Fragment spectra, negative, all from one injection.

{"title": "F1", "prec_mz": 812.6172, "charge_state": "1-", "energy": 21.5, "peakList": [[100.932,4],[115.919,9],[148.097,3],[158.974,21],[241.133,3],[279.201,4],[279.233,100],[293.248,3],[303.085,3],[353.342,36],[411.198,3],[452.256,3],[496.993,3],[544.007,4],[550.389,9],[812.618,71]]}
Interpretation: Ion formula C46H87NO8P-; adduct and structure open. (p = 1.00). RT = 1267 s.
Assigned peaks: 279.233 C18H31O2-; 353.342 C23H45O2-; 550.389 C28H57NO7P-; 812.618 precursor

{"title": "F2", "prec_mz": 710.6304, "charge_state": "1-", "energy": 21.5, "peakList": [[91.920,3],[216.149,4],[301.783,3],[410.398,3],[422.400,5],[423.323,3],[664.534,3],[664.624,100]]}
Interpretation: Ion formula C43H84NO6-; adduct and structure open. (p = 1.00). RT = 1284 s.
Assigned peaks: 422.400 C27H52NO2-; 664.624 C42H82NO4- (loss of CH2O2)

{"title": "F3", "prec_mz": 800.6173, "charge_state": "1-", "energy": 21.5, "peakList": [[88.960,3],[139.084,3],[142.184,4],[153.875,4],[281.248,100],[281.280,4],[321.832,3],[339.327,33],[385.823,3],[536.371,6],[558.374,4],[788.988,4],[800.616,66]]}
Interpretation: Ion C45H87NO8P-, likely [M-H]- of C45H88NO8P; structure open. (p = 0.99). RT = 1306 s.
Assigned peaks: 281.248 C18H33O2-; 339.327 C22H43O2-; 536.371 C27H55NO7P-; 800.616 precursor

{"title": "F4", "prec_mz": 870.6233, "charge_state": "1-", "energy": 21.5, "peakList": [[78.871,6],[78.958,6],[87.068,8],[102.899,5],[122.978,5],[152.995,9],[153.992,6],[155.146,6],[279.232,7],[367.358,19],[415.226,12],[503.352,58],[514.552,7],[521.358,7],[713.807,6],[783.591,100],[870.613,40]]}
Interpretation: Ion formula C48H89NO10P-; adduct and structure open. (p = 0.99). RT = 1267 s.
Assigned peaks: 152.995 C3H6O5P-; 279.232 C18H31O2-; 367.358 C24H47O2-; 415.226 C21H36O6P-; 503.352 C27H52O6P-; 783.591 C45H84O8P- (loss of C3H5NO2); 870.613 precursor

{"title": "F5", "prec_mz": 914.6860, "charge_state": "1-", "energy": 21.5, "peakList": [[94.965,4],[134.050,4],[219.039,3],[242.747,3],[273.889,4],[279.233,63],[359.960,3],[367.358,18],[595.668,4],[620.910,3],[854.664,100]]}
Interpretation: [M+HCOO]- of PC 18:2_24:0, C50H96NO8P (rule-based lipid annotation). Double-bond positions are not determined. RT = 1308 s.
Assigned peaks: 279.233 C18H31O2-; 367.358 C24H47O2-; 854.664 C49H93NO8P- (loss of C2H4O2)

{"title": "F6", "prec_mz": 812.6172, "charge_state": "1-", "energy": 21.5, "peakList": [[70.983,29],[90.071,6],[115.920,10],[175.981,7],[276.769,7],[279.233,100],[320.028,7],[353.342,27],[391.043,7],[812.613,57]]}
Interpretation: Ion C46H87NO8P-, likely [M-H]- of C46H88NO8P; structure open. (p = 0.97). RT = 1298 s.
Assigned peaks: 279.233 C18H31O2-; 353.342 C23H45O2-; 812.613 precursor

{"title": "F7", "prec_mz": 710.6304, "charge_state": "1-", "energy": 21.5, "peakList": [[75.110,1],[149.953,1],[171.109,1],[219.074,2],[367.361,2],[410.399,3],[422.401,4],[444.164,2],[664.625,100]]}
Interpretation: Ion formula C43H84NO6-; adduct and structure open. Class: Sphingolipids. (p = 1.00). RT = 1305 s.
Assigned peaks: 664.625 C42H82NO4- (loss of CH2O2)

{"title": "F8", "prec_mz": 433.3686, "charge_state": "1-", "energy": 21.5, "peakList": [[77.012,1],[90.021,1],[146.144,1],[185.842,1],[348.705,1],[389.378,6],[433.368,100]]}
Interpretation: Ion formula C28H49O3-; adduct and structure open. (p = 0.95). RT = 1308 s.
Assigned peaks: 389.378 C27H49O- (loss of CO2); 433.368 precursor

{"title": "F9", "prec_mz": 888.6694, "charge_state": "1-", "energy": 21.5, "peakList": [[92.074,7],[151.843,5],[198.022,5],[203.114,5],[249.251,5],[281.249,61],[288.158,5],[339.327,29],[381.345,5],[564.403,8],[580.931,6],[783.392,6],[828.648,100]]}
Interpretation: [M+HCOO]- of PC 18:1_22:0, C48H94NO8P (rule-based lipid annotation). RT = 1285 s.
Assigned peaks: 281.249 C18H33O2-; 288.158 C10H27NO6P-; 339.327 C22H43O2-; 564.403 C29H59NO7P-; 828.648 C47H91NO8P- (loss of C2H4O2)

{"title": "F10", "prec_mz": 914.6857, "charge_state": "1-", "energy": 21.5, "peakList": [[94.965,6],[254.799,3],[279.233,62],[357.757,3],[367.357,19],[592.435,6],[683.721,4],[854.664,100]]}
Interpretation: [M+HCOO]- of PC 18:2_24:0, C50H96NO8P (rule-based lipid annotation). Chain lengths come from the fragments; sn-positions and double-bond positions are open. RT = 1329 s.
Assigned peaks: 279.233 C18H31O2-; 592.435 C31H63NO7P-; 854.664 C49H93NO8P- (loss of C2H4O2)

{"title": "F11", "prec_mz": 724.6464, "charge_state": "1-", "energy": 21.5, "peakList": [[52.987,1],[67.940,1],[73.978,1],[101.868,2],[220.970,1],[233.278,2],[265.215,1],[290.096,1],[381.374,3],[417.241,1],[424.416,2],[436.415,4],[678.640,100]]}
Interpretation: Ion formula C44H86NO6-; adduct and structure open. Class: Sphingolipids. (p = 1.00). RT = 1358 s.
Assigned peaks: 436.415 C28H54NO2-; 678.640 C43H84NO4- (loss of CH2O2)

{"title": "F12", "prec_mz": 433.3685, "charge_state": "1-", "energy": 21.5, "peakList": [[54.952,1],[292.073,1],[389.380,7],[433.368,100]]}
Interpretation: Ion formula C28H49O3-; adduct and structure open. (p = 0.99). RT = 1329 s.
Assigned peaks: 389.380 C27H49O- (loss of CO2); 433.368 precursor

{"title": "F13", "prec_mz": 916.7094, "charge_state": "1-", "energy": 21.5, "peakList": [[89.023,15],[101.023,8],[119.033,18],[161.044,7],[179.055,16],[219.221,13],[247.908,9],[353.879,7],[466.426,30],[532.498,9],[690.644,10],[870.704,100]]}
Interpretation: Ion formula C51H98NO12-; adduct and structure open. (p = 0.98). RT = 1302 s.
Assigned peaks: 179.055 C6H11O6-; 466.426 C29H56NO3-; 870.704 C50H96NO10- (loss of CH2O2)

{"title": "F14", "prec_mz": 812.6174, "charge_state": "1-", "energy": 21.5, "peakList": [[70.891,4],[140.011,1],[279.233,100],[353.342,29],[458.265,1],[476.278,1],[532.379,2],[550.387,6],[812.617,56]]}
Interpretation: PE 18:2_23:0, C46H88NO8P, [M-H]-; phosphatidylethanolamine by its class-specific fragments. Double-bond positions are not determined. RT = 1278 s.
Assigned peaks: 279.233 C18H31O2-; 353.342 C23H45O2-; 550.387 C28H57NO7P-; 812.617 precursor

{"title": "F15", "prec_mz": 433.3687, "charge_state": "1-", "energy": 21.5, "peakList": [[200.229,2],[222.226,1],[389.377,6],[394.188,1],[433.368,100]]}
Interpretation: Ion formula C28H49O3-; adduct and structure open. (p = 0.94). RT = 1319 s.
Assigned peaks: 389.377 C27H49O- (loss of CO2); 433.368 precursor

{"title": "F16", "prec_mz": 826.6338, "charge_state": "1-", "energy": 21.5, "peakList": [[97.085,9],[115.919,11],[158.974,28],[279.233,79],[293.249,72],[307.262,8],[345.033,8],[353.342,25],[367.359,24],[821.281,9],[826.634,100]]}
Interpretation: [M-H]- of PE 42:2, C47H90NO8P. (p = 0.97). RT = 1325 s.
Assigned peaks: 279.233 C18H31O2-; 293.249 C19H33O2-; 353.342 C23H45O2-; 826.634 precursor

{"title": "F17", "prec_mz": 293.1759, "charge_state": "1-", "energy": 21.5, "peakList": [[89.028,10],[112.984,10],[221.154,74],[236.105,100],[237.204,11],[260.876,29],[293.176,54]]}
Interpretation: Ion C17H25O4-, likely [M-H]- of C17H26O4; structure open. (p = 0.97). RT = 1298 s.
Assigned peaks: 221.154 C14H21O2- (loss of C3H4O2); 236.105 C13H16O4-•; 293.176 precursor
Candidates for C17H26O4 [M-H]-, with the chance of each: CC(C)(C)C1=CC(O)(CCC(=O)O)C=C(C(C)(C)C)C1=O (0.36); CCOC(=O)C1=CC(O)(C(C)(C)C)C(=O)C(C(C)(C)C)=C1 (0.04); (3,5-ditert-butyl-4-hydroxyphenyl) 3-hydroxypropanoate, CC(C)(C)c1cc(OC(=O)CCO)cc(C(C)(C)C)c1O (0.04); not listed (0.56)

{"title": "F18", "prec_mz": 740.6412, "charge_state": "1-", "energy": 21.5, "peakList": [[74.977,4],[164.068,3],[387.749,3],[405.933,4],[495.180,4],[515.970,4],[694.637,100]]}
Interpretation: Ion formula C44H86NO7-; adduct and structure open. (p = 0.93). RT = 1277 s.
Assigned peaks: 694.637 C43H84NO5- (loss of CH2O2)

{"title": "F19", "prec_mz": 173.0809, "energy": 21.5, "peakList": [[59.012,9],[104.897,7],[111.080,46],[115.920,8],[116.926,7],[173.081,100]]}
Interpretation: No annotation. RT = 1280 s

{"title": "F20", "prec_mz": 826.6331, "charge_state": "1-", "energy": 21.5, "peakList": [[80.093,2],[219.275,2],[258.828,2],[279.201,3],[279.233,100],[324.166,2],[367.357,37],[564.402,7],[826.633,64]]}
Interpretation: Ion C47H89NO8P-, likely [M-H]- of C47H90NO8P; structure open. (p = 0.98). RT = 1341 s.
Assigned peaks: 279.233 C18H31O2-; 367.357 C24H47O2-; 564.402 C29H59NO7P-; 826.633 precursor

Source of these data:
Organism or sample type: Solanum lycopersicum
Instrument: Thermo Q Exactive Plus Orbitrap
Preparation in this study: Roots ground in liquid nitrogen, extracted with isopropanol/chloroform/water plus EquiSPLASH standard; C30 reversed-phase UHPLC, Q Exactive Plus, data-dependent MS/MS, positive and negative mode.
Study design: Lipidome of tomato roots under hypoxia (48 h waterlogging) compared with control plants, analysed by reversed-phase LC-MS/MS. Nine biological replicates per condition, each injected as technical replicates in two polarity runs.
Method: C30 reversed phase, negative mode
Material: roots
Extract: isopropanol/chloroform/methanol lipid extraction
Strain: Moneymaker
Treatment: hypoxia (48 h waterlogging)
Data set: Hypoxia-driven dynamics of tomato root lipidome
